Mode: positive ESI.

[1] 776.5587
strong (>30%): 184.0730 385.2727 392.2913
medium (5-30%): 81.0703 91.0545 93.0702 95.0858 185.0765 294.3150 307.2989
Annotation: Ion formula C45H79NO7P+; adduct and structure open. Likely class: Glycerophospholipids. (p = 0.99). Observed at 619 s. Energy setting: 25.
Peak formulas, by exact mass: m/z 81.0703 C6H9+; m/z 91.0545 C7H7+; m/z 93.0702 C7H9+; m/z 95.0858 C7H11+; m/z 184.0730 C5H15NO4P+; m/z 294.3150 C20H40N+; m/z 307.2989 C21H39O+; m/z 392.2913 C24H40O4+•

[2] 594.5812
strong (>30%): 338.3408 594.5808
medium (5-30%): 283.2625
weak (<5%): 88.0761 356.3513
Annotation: Ion formula C38H76NO3+; adduct and structure open. (p = 0.98). Observed at 621 s. Energy setting: 25.
Peak formulas, by exact mass: m/z 88.0761 C4H10NO+; m/z 283.2625 C18H35O2+; m/z 338.3408 C22H44NO+; m/z 356.3513 C22H46NO2+; m/z 594.5808 C38H76NO3+ (precursor)

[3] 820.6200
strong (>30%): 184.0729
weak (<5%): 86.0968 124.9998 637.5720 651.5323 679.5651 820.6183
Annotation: No confident match or formula. Observed at 623 s. Energy setting: 25.

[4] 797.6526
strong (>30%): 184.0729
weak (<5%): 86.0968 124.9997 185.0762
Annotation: Lipid SM 41:3;O2 (C46H89N2O6P, [M+H]+); chains and positions are not fixed. (p = 0.98). Observed at 623 s. Energy setting: 25.
Peak formulas, by exact mass: m/z 86.0968 C5H12N+; m/z 184.0729 C5H15NO4P+

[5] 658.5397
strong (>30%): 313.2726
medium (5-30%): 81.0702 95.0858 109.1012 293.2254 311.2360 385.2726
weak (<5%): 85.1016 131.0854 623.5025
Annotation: Level 3: DG 16:0_22:6 | C41H68O5 | [M+NH4]+. Double-bond positions are not determined. Observed at 624 s. Energy setting: 25.
Peak formulas, by exact mass: m/z 81.0702 C6H9+; m/z 85.1016 C6H13+; m/z 95.0858 C7H11+; m/z 109.1012 C8H13+; m/z 131.0854 C10H11+; m/z 623.5025 C41H67O4+ (loss of H2O + NH3)

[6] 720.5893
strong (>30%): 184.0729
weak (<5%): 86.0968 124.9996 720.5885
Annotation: Ion formula C40H83NO7P+; adduct and structure open. Likely class: Glycerophospholipids. (p = 1.00). Observed at 624 s. Energy setting: 25.
Peak formulas, by exact mass: m/z 184.0729 C5H15NO4P+; m/z 720.5885 C40H83NO7P+ (precursor)

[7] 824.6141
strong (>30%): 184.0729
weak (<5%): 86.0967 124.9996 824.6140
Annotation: Ion C47H87NO8P+, likely [M+H]+ of C47H86NO8P; structure open. Likely class: Glycerophospholipids. (p = 1.00). Observed at 624 s. Energy setting: 25.
Peak formulas, by exact mass: m/z 86.0967 C5H12N+; m/z 184.0729 C5H15NO4P+; m/z 824.6140 C47H87NO8P+ (precursor)

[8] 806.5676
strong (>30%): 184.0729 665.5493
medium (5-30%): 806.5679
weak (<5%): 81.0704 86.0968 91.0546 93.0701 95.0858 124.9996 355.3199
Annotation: Ion formula C46H81NO8P+; adduct and structure open. Likely class: Glycerophospholipids. (p = 0.99). Observed at 625 s. Energy setting: 25.
Peak formulas, by exact mass: m/z 184.0729 C5H15NO4P+; m/z 806.5679 C46H81NO8P+ (precursor)

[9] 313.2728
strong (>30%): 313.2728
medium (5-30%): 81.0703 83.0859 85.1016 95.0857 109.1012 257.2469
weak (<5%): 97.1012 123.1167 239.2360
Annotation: Ion formula C19H37O3+; adduct and structure open. Likely class: Glycerolipids. Possibly formed in the source. (p = 1.00). Observed at 625 s. Energy setting: 25.
Peak formulas, by exact mass: m/z 81.0703 C6H9+; m/z 83.0859 C6H11+; m/z 85.1016 C6H13+; m/z 95.0857 C7H11+; m/z 97.1012 C7H13+; m/z 109.1012 C8H13+; m/z 123.1167 C9H15+; m/z 257.2469 C16H33O2+ (loss of C3H4O); m/z 313.2728 C19H37O3+ (precursor)

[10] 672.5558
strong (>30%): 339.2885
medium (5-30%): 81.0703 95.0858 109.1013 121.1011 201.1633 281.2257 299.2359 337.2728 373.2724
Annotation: [M+NH4]+ of DG 18:1_21:5, C42H70O5 (rule-based lipid annotation). Observed at 626 s. Energy setting: 25.
Peak formulas, by exact mass: m/z 81.0703 C6H9+; m/z 95.0858 C7H11+; m/z 109.1013 C8H13+; m/z 121.1011 C9H13+; m/z 201.1633 C15H21+; m/z 281.2257 C21H29+; m/z 337.2728 C21H37O3+; m/z 339.2885 C21H39O3+

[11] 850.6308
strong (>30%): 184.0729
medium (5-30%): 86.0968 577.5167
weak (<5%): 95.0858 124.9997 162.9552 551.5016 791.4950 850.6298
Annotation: Ion formula C49H89NO8P+; adduct and structure open. Likely class: Glycerophospholipids. (p = 0.98). Observed at 626 s. Energy setting: 25.
Peak formulas, by exact mass: m/z 86.0968 C5H12N+; m/z 184.0729 C5H15NO4P+; m/z 850.6298 C49H89NO8P+ (precursor)

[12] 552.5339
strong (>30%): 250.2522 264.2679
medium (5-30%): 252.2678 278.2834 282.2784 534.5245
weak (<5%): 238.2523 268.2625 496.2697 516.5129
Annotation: Level 3: Cer 35:1;O2 | C35H69NO3 | [M+H]+. Observed at 626 s. Energy setting: 25.
Peak formulas, by exact mass: m/z 250.2522 C17H32N+; m/z 264.2679 C18H34N+; m/z 278.2834 C19H36N+; m/z 282.2784 C18H36NO+; m/z 516.5129 C35H66NO+ (loss of 2 H2O); m/z 534.5245 C35H68NO2+ (loss of H2O)

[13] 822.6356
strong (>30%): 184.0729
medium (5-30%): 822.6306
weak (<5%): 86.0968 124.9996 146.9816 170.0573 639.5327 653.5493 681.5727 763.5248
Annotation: Lipid: PC O-40:5 (C48H88NO7P, [M+H]+). Observed at 627 s. Energy setting: 25.
Peak formulas, by exact mass: m/z 86.0968 C5H12N+; m/z 184.0729 C5H15NO4P+; m/z 822.6306 C48H89NO7P+ (precursor)

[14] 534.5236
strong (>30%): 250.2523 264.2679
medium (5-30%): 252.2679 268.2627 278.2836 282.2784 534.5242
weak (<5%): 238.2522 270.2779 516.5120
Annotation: ceramide; Cer 35:1;O2; C35H69NO3; [M+H-H2O]+. Observed at 627 s. Energy setting: 25.
Peak formulas, by exact mass: m/z 250.2523 C17H32N+; m/z 252.2679 C17H34N+; m/z 264.2679 C18H34N+; m/z 278.2836 C19H36N+; m/z 282.2784 C18H36NO+; m/z 534.5242 C35H68NO2+ (precursor)

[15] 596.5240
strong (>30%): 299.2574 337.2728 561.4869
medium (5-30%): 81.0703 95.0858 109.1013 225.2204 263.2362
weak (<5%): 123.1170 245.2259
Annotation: [M+NH4]+ of DG 15:0_18:2, C36H66O5 (rule-based lipid annotation). Observed at 627 s. Energy setting: 25.
Peak formulas, by exact mass: m/z 81.0703 C6H9+; m/z 95.0858 C7H11+; m/z 109.1013 C8H13+; m/z 123.1170 C9H15+; m/z 245.2259 C18H29+; m/z 263.2362 C18H31O+; m/z 299.2574 C18H35O3+; m/z 337.2728 C21H37O3+; m/z 561.4869 C36H65O4+ (loss of H2O + NH3)

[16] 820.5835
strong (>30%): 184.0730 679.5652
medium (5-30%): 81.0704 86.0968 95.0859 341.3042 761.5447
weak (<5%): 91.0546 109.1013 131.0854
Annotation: Ion formula C47H83NO8P+; adduct and structure open. Likely class: Glycerophospholipids. (p = 0.98). Observed at 628 s. Energy setting: 25.
Peak formulas, by exact mass: m/z 81.0704 C6H9+; m/z 86.0968 C5H12N+; m/z 91.0546 C7H7+; m/z 95.0859 C7H11+; m/z 109.1013 C8H13+; m/z 184.0730 C5H15NO4P+; m/z 341.3042 C21H41O3+

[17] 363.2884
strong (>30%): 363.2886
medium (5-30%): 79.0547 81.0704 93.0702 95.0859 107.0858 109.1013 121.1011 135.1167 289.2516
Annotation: Ion formula C23H39O3+; adduct and structure open. Likely class: Glycerolipids. (p = 1.00). Observed at 629 s. Energy setting: 25.
Peak formulas, by exact mass: m/z 79.0547 C6H7+; m/z 81.0704 C6H9+; m/z 93.0702 C7H9+; m/z 95.0859 C7H11+; m/z 107.0858 C8H11+; m/z 109.1013 C8H13+; m/z 121.1011 C9H13+; m/z 135.1167 C10H15+; m/z 363.2886 C23H39O3+ (precursor)

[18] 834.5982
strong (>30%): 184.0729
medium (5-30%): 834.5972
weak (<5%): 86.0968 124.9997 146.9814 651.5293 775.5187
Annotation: Lipid PC 40:6 (C48H84NO8P, [M+H]+); chains and positions are not fixed. (p = 0.97). Observed at 629 s. Energy setting: 25.
Peak formulas, by exact mass: m/z 86.0968 C5H12N+; m/z 184.0729 C5H15NO4P+; m/z 834.5972 C48H85NO8P+ (precursor)

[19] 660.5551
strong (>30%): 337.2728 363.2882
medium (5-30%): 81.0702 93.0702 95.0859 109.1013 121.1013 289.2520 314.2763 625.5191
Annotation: Level 3: DG 18:2_20:3 | C41H70O5 | [M+NH4]+. Observed at 630 s. Energy setting: 25.
Peak formulas, by exact mass: m/z 81.0702 C6H9+; m/z 93.0702 C7H9+; m/z 95.0859 C7H11+; m/z 109.1013 C8H13+; m/z 121.1013 C9H13+; m/z 289.2520 C20H33O+; m/z 337.2728 C21H37O3+; m/z 625.5191 C41H69O4+ (loss of H2O + NH3)

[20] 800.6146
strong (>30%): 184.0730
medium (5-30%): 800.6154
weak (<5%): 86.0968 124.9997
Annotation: Ion C45H87NO8P+, likely [M+H]+ of C45H86NO8P; structure open. Likely class: Glycerophospholipids. (p = 0.98). Observed at 631 s. Energy setting: 25.
Peak formulas, by exact mass: m/z 184.0730 C5H15NO4P+; m/z 800.6154 C45H87NO8P+ (precursor)

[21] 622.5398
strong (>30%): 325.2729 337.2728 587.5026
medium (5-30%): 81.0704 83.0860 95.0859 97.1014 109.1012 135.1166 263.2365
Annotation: [M+NH4]+ of DG 17:1_18:2, C38H68O5 (rule-based lipid annotation). Observed at 631 s. Energy setting: 25.
Peak formulas, by exact mass: m/z 81.0704 C6H9+; m/z 83.0860 C6H11+; m/z 95.0859 C7H11+; m/z 97.1014 C7H13+; m/z 109.1012 C8H13+; m/z 135.1166 C10H15+; m/z 263.2365 C18H31O+; m/z 325.2729 C20H37O3+; m/z 337.2728 C21H37O3+; m/z 587.5026 C38H67O4+ (loss of H2O + NH3)

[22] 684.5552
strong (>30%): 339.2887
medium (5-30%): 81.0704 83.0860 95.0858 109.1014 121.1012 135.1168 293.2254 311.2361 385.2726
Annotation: Lipid: DG 18:1_22:6 (C43H70O5, [M+NH4]+). Observed at 632 s. Energy setting: 25.
Peak formulas, by exact mass: m/z 81.0704 C6H9+; m/z 83.0860 C6H11+; m/z 95.0858 C7H11+; m/z 109.1014 C8H13+; m/z 121.1012 C9H13+; m/z 135.1168 C10H15+; m/z 311.2361 C22H31O+; m/z 339.2887 C21H39O3+

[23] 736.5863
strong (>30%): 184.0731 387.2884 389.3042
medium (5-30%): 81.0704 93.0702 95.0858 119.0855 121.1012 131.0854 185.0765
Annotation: diacylglycerol; DG 22:4_22:5; C47H74O5; [M+NH4]+. Observed at 632 s. Energy setting: 25.
Peak formulas, by exact mass: m/z 81.0704 C6H9+; m/z 93.0702 C7H9+; m/z 95.0858 C7H11+; m/z 119.0855 C9H11+; m/z 121.1012 C9H13+; m/z 131.0854 C10H11+; m/z 387.2884 C25H39O3+; m/z 389.3042 C25H41O3+

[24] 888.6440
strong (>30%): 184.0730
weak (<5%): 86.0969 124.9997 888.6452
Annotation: Lipid PC 44:7 (C52H90NO8P, [M+H]+); chains and positions are not fixed. (p = 1.00). Observed at 632 s. Energy setting: 25.
Peak formulas, by exact mass: m/z 86.0969 C5H12N+; m/z 184.0730 C5H15NO4P+; m/z 888.6452 C52H91NO8P+ (precursor)

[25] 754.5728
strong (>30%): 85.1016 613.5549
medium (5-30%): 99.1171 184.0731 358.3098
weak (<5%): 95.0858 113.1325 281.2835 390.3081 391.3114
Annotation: Ion formula C43H81NO7P+; adduct and structure open. Likely class: Glycerophospholipids. (p = 0.99). Observed at 633 s. Energy setting: 25.
Peak formulas, by exact mass: m/z 85.1016 C6H13+; m/z 99.1171 C7H15+; m/z 184.0731 C5H15NO4P+; m/z 358.3098 C24H40NO+; m/z 613.5549 C41H73O3+

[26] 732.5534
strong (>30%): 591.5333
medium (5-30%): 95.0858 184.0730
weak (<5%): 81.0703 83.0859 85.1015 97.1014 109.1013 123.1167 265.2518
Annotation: Ion formula C40H79NO8P+; adduct and structure open. Likely class: Glycerophospholipids. (p = 1.00). Observed at 634 s. Energy setting: 25.
Peak formulas, by exact mass: m/z 81.0703 C6H9+; m/z 95.0858 C7H11+; m/z 109.1013 C8H13+; m/z 184.0730 C5H15NO4P+; m/z 591.5333 C38H71O4+

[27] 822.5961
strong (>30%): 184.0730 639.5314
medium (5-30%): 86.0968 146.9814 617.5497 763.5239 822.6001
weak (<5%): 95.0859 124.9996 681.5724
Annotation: Ion formula C45H86NNaO8P+; adduct and structure open. Likely class: Glycerophospholipids. This ion alone may not settle the call. (p = 0.98). Observed at 635 s. Energy setting: 25.
Peak formulas, by exact mass: m/z 86.0968 C5H12N+; m/z 146.9814 C2H5NaO4P+; m/z 763.5239 C42H77NaO8P+ (loss of C3H9N); m/z 822.6001 C45H86NNaO8P+ (precursor)

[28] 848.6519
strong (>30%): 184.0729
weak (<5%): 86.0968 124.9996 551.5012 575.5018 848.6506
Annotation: [M+H]+ of PC O-42:6, C50H90NO7P (rule-based lipid annotation). Observed at 636 s. Energy setting: 25.
Peak formulas, by exact mass: m/z 86.0968 C5H12N+; m/z 184.0729 C5H15NO4P+; m/z 848.6506 C50H91NO7P+ (precursor)

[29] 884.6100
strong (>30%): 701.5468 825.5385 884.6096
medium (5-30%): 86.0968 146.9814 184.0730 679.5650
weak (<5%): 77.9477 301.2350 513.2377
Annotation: Ion C50H88NNaO8P+, likely [M+Na]+ of C50H88NO8P; structure open. Likely class: Glycerophospholipids. (p = 0.97). Observed at 637 s. Energy setting: 25.
Peak formulas, by exact mass: m/z 86.0968 C5H12N+; m/z 146.9814 C2H5NaO4P+; m/z 825.5385 C47H79NaO8P+ (loss of C3H9N); m/z 884.6096 C50H88NNaO8P+ (precursor)

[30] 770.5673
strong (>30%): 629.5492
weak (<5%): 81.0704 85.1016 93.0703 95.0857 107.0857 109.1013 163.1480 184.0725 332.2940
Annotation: Fragments are those of a phosphatidylethanolamine. Mass fits PE 38:3, C43H80NO8P, as [M+H]+. Observed at 637 s. Energy setting: 25.
Peak formulas, by exact mass: m/z 95.0857 C7H11+; m/z 629.5492 C41H73O4+

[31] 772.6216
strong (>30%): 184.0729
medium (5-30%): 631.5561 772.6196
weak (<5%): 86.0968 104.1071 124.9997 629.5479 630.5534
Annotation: [M+H]+ of PC O-36:2, C44H86NO7P (rule-based lipid annotation). Observed at 639 s. Energy setting: 25.
Peak formulas, by exact mass: m/z 184.0729 C5H15NO4P+; m/z 772.6196 C44H87NO7P+ (precursor)

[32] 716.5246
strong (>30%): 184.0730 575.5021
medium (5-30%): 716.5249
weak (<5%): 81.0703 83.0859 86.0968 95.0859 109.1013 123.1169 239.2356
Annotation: Ion formula C39H75NO8P+; adduct and structure open. Likely class: Glycerophospholipids. (p = 1.00). Observed at 640 s. Energy setting: 25.
Peak formulas, by exact mass: m/z 184.0730 C5H15NO4P+; m/z 575.5021 C37H67O4+; m/z 716.5249 C39H75NO8P+ (precursor)

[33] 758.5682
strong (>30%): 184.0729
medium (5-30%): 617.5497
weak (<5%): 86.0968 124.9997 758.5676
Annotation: Ion formula C42H81NO8P+; adduct and structure open. Likely class: Glycerophospholipids. (p = 1.00). Observed at 642 s. Energy setting: 25.
Peak formulas, by exact mass: m/z 86.0968 C5H12N+; m/z 184.0729 C5H15NO4P+; m/z 617.5497 C40H73O4+; m/z 758.5676 C42H81NO8P+ (precursor)

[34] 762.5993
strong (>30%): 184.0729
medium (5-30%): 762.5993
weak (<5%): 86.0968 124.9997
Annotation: Lipid PC 34:0 (C42H84NO8P, [M+H]+); chains and positions are not fixed. (p = 0.93). Observed at 643 s. Energy setting: 25.
Peak formulas, by exact mass: m/z 184.0729 C5H15NO4P+; m/z 762.5993 C42H85NO8P+ (precursor)

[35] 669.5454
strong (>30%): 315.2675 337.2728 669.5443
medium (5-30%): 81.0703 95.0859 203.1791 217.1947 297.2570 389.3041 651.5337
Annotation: Ion formula probably C43H73O5+. Observed at 643 s. Energy setting: 25.
Peak formulas, by exact mass: m/z 81.0703 C6H9+; m/z 95.0859 C7H11+; m/z 203.1791 C15H23+; m/z 217.1947 C16H25+; m/z 297.2570 C22H33+; m/z 315.2675 C22H35O+; m/z 337.2728 C21H37O3+; m/z 389.3041 C25H41O3+; m/z 651.5337 C43H71O4+ (loss of H2O); m/z 669.5443 C43H73O5+ (precursor)

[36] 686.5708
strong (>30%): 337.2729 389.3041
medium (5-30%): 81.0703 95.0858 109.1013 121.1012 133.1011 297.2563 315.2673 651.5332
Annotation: diacylglycerol; DG 18:2_22:4; C43H72O5; [M+NH4]+. Chain lengths come from the fragments; sn-positions and double-bond positions are open. Observed at 644 s. Energy setting: 25.
Peak formulas, by exact mass: m/z 81.0703 C6H9+; m/z 95.0858 C7H11+; m/z 109.1013 C8H13+; m/z 121.1012 C9H13+; m/z 133.1011 C10H13+; m/z 315.2673 C22H35O+; m/z 337.2729 C21H37O3+; m/z 389.3041 C25H41O3+; m/z 651.5332 C43H71O4+ (loss of H2O + NH3)

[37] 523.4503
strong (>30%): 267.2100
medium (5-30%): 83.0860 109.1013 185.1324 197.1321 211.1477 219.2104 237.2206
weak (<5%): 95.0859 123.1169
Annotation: Ion formula C36H59O2+; adduct and structure open. (p = 0.96). Observed at 644 s. Energy setting: 25.
Peak formulas, by exact mass: m/z 83.0860 C6H11+; m/z 95.0859 C7H11+; m/z 109.1013 C8H13+; m/z 123.1169 C9H15+; m/z 185.1324 C14H17+; m/z 197.1321 C15H17+; m/z 211.1477 C16H19+; m/z 219.2104 C16H27+; m/z 267.2100 C20H27+

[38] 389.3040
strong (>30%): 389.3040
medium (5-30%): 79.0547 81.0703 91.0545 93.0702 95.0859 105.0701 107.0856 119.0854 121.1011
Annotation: Ion formula C25H41O3+; adduct and structure open. (p = 1.00). Observed at 646 s. Energy setting: 25.
Peak formulas, by exact mass: m/z 79.0547 C6H7+; m/z 81.0703 C6H9+; m/z 91.0545 C7H7+; m/z 93.0702 C7H9+; m/z 95.0859 C7H11+; m/z 105.0701 C8H9+; m/z 107.0856 C8H11+; m/z 119.0854 C9H11+; m/z 121.1011 C9H13+; m/z 389.3040 C25H41O3+ (precursor)

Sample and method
Organism or sample type: Mus musculus
Mass spectrometer: Thermo Q Exactive Plus Orbitrap
Sample: material: liver; treatment: 24 h fasting, no NAC; genotype: wild type; method: positive mode, reversed phase C18; chromatography: Reversed phase; ACQUITY UPLC CSH C18 (100 x 2.1mm,1.7um)
Data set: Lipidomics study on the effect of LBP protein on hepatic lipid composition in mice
